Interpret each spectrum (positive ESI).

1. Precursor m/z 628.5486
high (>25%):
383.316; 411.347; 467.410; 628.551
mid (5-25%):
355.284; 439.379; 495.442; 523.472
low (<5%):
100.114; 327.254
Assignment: Composition C37H74NO6+; not identified further. Likely class: Glycerolipids. Confidence 1.00. Elutes at 8.3 min.
Fragment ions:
  327.254 = C19H35O4+
  355.284 = C21H39O4+
  383.316 = C23H43O4+
  411.347 = C25H47O4+
  439.379 = C27H51O4+
  467.410 = C29H55O4+
  495.442 = C31H59O4+
  523.472 = C33H63O4+
  628.551 = C37H74NO6+ (precursor)

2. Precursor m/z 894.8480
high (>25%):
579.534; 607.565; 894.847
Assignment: C56H112NO6+; most likely C56H108O6 as [M+NH4]+. No structure assigned. Confidence 0.99. Elutes at 11.1 min.
Fragment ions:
  579.534 = C37H71O4+
  607.565 = C39H75O4+
  894.847 = C56H112NO6+ (precursor)

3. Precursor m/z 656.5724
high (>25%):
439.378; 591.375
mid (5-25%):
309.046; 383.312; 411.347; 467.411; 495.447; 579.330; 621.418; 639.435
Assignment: Ion formula probably C39H78NO6+. Elutes at 8.9 min.
Fragment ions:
  383.312 = C23H43O4+
  411.347 = C25H47O4+
  439.378 = C27H51O4+
  467.411 = C29H55O4+
  495.447 = C31H59O4+

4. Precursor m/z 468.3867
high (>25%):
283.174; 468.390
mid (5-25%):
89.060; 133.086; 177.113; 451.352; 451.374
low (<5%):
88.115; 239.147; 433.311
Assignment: C24H54NO7+; most likely C24H50O7 as [M+NH4]+. No structure assigned. Confidence 0.96. Elutes at 2.2 min.
Fragment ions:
  239.147 = C10H23O6+
  283.174 = C12H27O7+
  468.390 = C24H54NO7+ (precursor)
Ranked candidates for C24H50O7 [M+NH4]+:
  Hexaethylene glycol monododecyl ether, CCCCCCCCCCCCOCCOCCOCCOCCOCCOCCO (0.19)
  CCCCCCCCCCC(C)OCCOCCOCCOCCOCCOCCO (in silico) (0.08)
  not listed (0.73)

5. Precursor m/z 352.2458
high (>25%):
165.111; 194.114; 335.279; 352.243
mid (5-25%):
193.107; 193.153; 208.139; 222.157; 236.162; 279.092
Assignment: Composition C18H35NNaO4+; not identified further. This ion alone may not settle the call. Confidence 0.92. Elutes at 1.5 min.
Fragment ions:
  165.111 = C7H17O4+
  194.114 = C9H17NNaO2+
  236.162 = C12H23NNaO2+
  352.243 = C18H35NNaO4+ (precursor)

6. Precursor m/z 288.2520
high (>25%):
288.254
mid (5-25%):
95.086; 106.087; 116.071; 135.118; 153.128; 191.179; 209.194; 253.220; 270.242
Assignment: Composition C16H34NO3+; not identified further. Confidence 0.95. Elutes at 0.9 min.
Fragment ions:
  95.086 = C7H11+
  135.118 = C10H15+
  153.128 = C10H17O+
  191.179 = C14H23+ (C2H11NO3 lost)
  270.242 = C16H32NO2+ (H2O lost)
  288.254 = C16H34NO3+ (precursor)

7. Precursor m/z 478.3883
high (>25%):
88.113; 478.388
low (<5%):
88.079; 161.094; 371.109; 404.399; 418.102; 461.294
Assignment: Composition C29H52NO4+; not identified further. Confidence 0.97. Elutes at 1.5 min.
Fragment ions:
  88.113 = C5H14N+
  478.388 = C29H52NO4+ (precursor)

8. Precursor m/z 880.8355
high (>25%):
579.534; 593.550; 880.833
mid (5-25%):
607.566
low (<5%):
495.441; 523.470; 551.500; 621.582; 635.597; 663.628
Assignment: C55H110NO6+; most likely C55H106O6 as [M+NH4]+. No structure assigned. Confidence 1.00. Elutes at 11.0 min.
Fragment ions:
  579.534 = C37H71O4+
  593.550 = C38H73O4+
  607.566 = C39H75O4+
  635.597 = C41H79O4+
  880.833 = C55H110NO6+ (precursor)

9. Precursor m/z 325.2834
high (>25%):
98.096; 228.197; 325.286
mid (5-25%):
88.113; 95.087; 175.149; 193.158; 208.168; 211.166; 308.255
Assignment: Composition C19H37N2O2+; not identified further. Confidence 0.92. Elutes at 1.1 min.
Fragment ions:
  88.113 = C5H14N+
  95.087 = C7H11+
  98.096 = C6H12N+
  175.149 = C13H19+
  193.158 = C13H21O+
  208.168 = C13H22NO+
  228.197 = C13H26NO2+ (C6H11N lost)
  325.286 = C19H37N2O2+ (precursor)

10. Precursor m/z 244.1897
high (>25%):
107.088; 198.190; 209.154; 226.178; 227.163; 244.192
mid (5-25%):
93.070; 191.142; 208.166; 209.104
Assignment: Composition C13H26NO3+; not identified further. Confidence 0.95. Elutes at 3.0 min.
Fragment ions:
  93.070 = C7H9+
  191.142 = C13H19O+ (2 H2O + NH3 lost)
  209.154 = C13H21O2+ (H2O + NH3 lost)
  226.178 = C13H24NO2+ (H2O lost)
  227.163 = C13H23O3+ (NH3 lost)
  244.192 = C13H26NO3+ (precursor)

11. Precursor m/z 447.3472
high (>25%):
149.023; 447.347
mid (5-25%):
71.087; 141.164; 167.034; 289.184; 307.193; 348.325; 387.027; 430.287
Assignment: C28H47O4+; most likely C28H46O4 as [M+H]+. No structure assigned. Likely class: Benzene and substituted derivatives. Confidence 0.90. Elutes at 5.2 min.
Fragment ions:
  71.087 = C5H11+
  141.164 = C10H21+
  149.023 = C8H5O3+
  167.034 = C8H7O4+
  307.193 = C18H27O4+
  447.347 = C28H47O4+ (precursor)

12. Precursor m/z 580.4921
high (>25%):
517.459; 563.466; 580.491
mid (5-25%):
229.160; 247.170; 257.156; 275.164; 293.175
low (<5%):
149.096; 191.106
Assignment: C35H66NO5+; most likely C35H62O5 as [M+NH4]+. No structure assigned. Confidence 0.89. Elutes at 6.8 min.
Fragment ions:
  149.096 = C10H13O+
  191.106 = C12H15O2+
  229.160 = C16H21O+
  247.170 = C16H23O2+
  257.156 = C17H21O2+
  275.164 = C17H23O3+
  293.175 = C17H25O4+
  517.459 = C34H61O3+ (CH5NO2 lost)
  563.466 = C35H63O5+ (NH3 lost)
  580.491 = C35H66NO5+ (precursor)

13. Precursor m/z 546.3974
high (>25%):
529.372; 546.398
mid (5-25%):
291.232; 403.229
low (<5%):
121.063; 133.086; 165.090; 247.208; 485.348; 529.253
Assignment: C29H56NO8+; most likely C29H52O8 as [M+NH4]+. No structure assigned. Confidence 0.97. Elutes at 1.4 min.
Fragment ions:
  121.063 = C8H9O+
  165.090 = C10H13O2+
  247.208 = C17H27O+
  291.232 = C19H31O2+
  403.229 = C20H35O8+
  485.348 = C27H49O7+ (C2H7NO lost)
  529.372 = C29H53O8+ (NH3 lost)
  546.398 = C29H56NO8+ (precursor)
Ranked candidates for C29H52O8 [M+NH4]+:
  CCCCCCC(C)(C)c1ccc(OCCOCCOCCOCCOCCOCCOCCO)cc1 (0.31)
  CCCCCCCCCc1ccc(OCCOCCOCCOCCOCCOCCOCCO)cc1 (0.15)
  CCC(C)CCC(CC)c1ccc(OCCOCCOCCOCCOCCOCCOCCO)cc1 (0.05)
  CC(C)CCCCCCc1ccc(OCCOCCOCCOCCOCCOCCOCCO)cc1 (0.04)
  not listed (0.45)

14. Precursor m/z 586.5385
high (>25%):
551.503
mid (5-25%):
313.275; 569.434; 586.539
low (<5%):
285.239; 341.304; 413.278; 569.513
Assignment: C35H72NO5+; most likely C35H68O5 as [M+NH4]+. No structure assigned. Confidence 0.97. Elutes at 7.9 min.
Fragment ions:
  313.275 = C19H37O3+
  551.503 = C35H67O4+ (H2O + NH3 lost)
  586.539 = C35H72NO5+ (precursor)

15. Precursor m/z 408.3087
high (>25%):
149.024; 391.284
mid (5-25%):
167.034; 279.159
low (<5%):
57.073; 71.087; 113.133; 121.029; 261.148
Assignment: C24H42NO4+; most likely C24H38O4 as [M+NH4]+. No structure assigned. Confidence 0.96. Elutes at 3.8 min.
Fragment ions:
  149.024 = C8H5O3+
  167.034 = C8H7O4+
  279.159 = C16H23O4+
  391.284 = C24H39O4+ (NH3 lost)
Ranked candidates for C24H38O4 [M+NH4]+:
  Bis(2-ethylhexyl) terephthalate, CCCCC(CC)COC(=O)c1ccc(C(=O)OCC(CC)CCCC)cc1 (0.43)
  bis(2-ethylhexyl) benzene-1,3-dicarboxylate, CCCCC(CC)COC(=O)c1cccc(C(=O)OCC(CC)CCCC)c1 (0.05)
  not listed (0.52)

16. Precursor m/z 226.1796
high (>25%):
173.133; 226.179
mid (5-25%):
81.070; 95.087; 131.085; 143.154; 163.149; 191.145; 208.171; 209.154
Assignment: Composition C13H24NO2+; not identified further. Confidence 1.00. May be an in-source fragment of scan 10. Elutes at 3.0 min.
Fragment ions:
  81.070 = C6H9+
  95.087 = C7H11+
  131.085 = C10H11+ (C3H13NO2 lost)
  163.149 = C12H19+ (CH5NO2 lost)
  173.133 = C13H17+ (2 H2O + NH3 lost)
  191.145 = C13H19O+ (H2O + NH3 lost)
  208.171 = C13H22NO+ (H2O lost)
  209.154 = C13H21O2+ (NH3 lost)
  226.179 = C13H24NO2+ (precursor)

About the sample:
Species: Rattus norvegicus
Material: lipid standards
Method: RP LC-QTOF
Title: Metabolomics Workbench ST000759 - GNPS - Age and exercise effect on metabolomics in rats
